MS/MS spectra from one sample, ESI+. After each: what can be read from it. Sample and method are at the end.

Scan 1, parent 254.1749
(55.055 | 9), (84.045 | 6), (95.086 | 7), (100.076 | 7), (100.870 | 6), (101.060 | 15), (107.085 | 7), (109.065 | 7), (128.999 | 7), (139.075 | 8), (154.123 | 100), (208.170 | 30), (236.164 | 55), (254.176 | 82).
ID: C14H24NO3+; most likely C14H23NO3 as [M+H]+. No structure assigned. (p = 0.83). Elutes at 3.8 min.
Assigned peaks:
55.055 = C4H7+
84.045 = C4H6NO+
95.086 = C7H11+
100.076 = C5H10NO+
101.060 = C5H9O2+
107.085 = C8H11+
109.065 = C7H9O+
139.075 = C8H11O2+
154.123 = C9H16NO+
208.170 = C13H22NO+ (CH2O2 lost)
236.164 = C14H22NO2+ (H2O lost)
254.176 = precursor

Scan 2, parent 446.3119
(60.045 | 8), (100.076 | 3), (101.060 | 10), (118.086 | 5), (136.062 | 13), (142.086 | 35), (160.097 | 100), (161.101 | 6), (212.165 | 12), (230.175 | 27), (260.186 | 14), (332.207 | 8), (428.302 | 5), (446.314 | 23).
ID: Tentative composition C23H44NO7+. (p = 0.54). Elutes at 3.8 min.
Structure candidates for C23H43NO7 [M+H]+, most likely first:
33% CCC1CCC(C)C(OC2C(C)CC(C)C(OC3OCC(C)(O)C(NC)C3O)C2O)O1
67% something else
Assigned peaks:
60.045 = C2H6NO+
101.060 = C5H9O2+
118.086 = C5H12NO2+
142.086 = C7H12NO2+
160.097 = C7H14NO3+
212.165 = C12H22NO2+
230.175 = C12H24NO3+
260.186 = C13H26NO4+
332.207 = C16H30NO6+
428.302 = C23H42NO6+ (H2O lost)
446.314 = precursor

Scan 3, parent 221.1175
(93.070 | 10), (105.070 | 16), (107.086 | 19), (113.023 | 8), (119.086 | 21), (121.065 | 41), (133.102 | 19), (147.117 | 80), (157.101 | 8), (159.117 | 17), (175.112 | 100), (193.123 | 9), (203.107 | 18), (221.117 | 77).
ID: C13H17O3+; most likely C13H16O3 as [M+H]+. No structure assigned. (p = 0.81). Elutes at 4.0 min.
Assigned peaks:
93.070 = C7H9+
105.070 = C8H9+
107.086 = C8H11+
113.023 = C5H5O3+
119.086 = C9H11+
121.065 = C8H9O+
133.102 = C10H13+ (C3H4O3 lost)
147.117 = C11H15+ (C2H2O3 lost)
157.101 = C12H13+ (CH2O2 + H2O lost)
159.117 = C12H15+ (CH2O3 lost)
175.112 = C12H15O+ (CH2O2 lost)
193.123 = C12H17O2+ (CO lost)
203.107 = C13H15O2+ (H2O lost)
221.117 = precursor

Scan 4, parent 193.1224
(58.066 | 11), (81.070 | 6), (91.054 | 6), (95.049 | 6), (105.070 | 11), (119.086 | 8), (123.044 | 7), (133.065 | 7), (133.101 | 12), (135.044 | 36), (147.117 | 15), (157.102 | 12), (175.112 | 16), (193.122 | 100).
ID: Composition C12H17O2+; not identified further. (p = 1.00). Elutes at 4.2 min.
Assigned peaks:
81.070 = C6H9+
91.054 = C7H7+
95.049 = C6H7O+ (C6H10O lost)
105.070 = C8H9+ (C4H8O2 lost)
119.086 = C9H11+ (C3H6O2 lost)
123.044 = C7H7O2+ (C5H10 lost)
133.065 = C9H9O+ (C3H8O lost)
133.101 = C10H13+ (C2H4O2 lost)
135.044 = C8H7O2+ (C4H10 lost)
147.117 = C11H15+ (CH2O2 lost)
157.102 = C12H13+ (2 H2O lost)
175.112 = C12H15O+ (H2O lost)
193.122 = precursor

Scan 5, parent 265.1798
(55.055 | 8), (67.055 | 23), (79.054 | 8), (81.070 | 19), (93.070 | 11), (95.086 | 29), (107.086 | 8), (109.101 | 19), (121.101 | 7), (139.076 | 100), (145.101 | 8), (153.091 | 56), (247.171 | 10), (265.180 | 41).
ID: Composition C16H25O3+; not identified further. (p = 1.00). Elutes at 4.5 min.
Assigned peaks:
55.055 = C4H7+
67.055 = C5H7+
79.054 = C6H7+
81.070 = C6H9+
93.070 = C7H9+
95.086 = C7H11+
107.086 = C8H11+
109.101 = C8H13+
121.101 = C9H13+
139.076 = C8H11O2+
145.101 = C11H13+
153.091 = C9H13O2+
247.171 = C16H23O2+ (H2O lost)
265.180 = precursor

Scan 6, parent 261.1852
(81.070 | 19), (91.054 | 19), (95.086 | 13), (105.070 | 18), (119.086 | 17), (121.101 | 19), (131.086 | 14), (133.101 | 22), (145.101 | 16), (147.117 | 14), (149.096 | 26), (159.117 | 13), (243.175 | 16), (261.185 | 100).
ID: Composition C17H25O2+; not identified further. (p = 1.00). Elutes at 4.7 min.
Assigned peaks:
81.070 = C6H9+
91.054 = C7H7+
95.086 = C7H11+
105.070 = C8H9+
119.086 = C9H11+
121.101 = C9H13+
131.086 = C10H11+
133.101 = C10H13+
145.101 = C11H13+
147.117 = C11H15+
149.096 = C10H13O+
159.117 = C12H15+
243.175 = C17H23O+ (H2O lost)
261.185 = precursor

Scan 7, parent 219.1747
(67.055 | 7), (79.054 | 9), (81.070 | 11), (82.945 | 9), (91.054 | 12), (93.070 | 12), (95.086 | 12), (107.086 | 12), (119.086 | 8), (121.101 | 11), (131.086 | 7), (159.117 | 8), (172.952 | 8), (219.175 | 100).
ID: Composition C15H23O+; not identified further. (p = 1.00). Elutes at 6.1 min.
Assigned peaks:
67.055 = C5H7+
79.054 = C6H7+
81.070 = C6H9+
91.054 = C7H7+
93.070 = C7H9+
95.086 = C7H11+
107.086 = C8H11+
119.086 = C9H11+
121.101 = C9H13+ (C6H10O lost)
131.086 = C10H11+ (C5H12O lost)
159.117 = C12H15+ (C3H8O lost)
219.175 = precursor

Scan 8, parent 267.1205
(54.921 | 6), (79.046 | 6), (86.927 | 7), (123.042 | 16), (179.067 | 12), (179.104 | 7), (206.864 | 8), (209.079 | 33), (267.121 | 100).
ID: Composition C12H20NaO5+; not identified further. (p = 0.92). Elutes at 9.0 min.
Assigned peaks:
123.042 = C5H8NaO2+
179.067 = C8H12NaO3+ (C4H8O2 lost)
179.104 = C9H16NaO2+ (C3H4O3 lost)
209.079 = C9H14NaO4+ (C3H6O lost)
267.121 = precursor

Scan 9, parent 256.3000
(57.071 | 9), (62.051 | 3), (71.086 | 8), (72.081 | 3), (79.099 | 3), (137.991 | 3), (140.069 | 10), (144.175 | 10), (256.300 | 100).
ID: Composition C17H38N+; not identified further. Likely class: Organonitrogen compounds. (p = 1.00). Elutes at 11.9 min.
Assigned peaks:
57.071 = C4H9+
71.086 = C5H11+
72.081 = C4H10N+
144.175 = C9H22N+
256.300 = precursor

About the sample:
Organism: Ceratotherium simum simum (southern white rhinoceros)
Acquired on: Q Exactive
Preparation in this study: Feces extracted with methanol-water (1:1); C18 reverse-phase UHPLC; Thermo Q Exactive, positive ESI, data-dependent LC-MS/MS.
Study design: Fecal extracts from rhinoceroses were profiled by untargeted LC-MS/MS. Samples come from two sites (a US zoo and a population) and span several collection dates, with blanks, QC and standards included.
Material: feces
Latitude and longitude as deposited: 32.88 N, 117.23 W
Method: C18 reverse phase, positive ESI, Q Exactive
Setting: zoo
Sex: female
Extract: methanol-water (1:1)
Health: healthy
Dataset: SD Zoo - Rhino fecal samples 2019
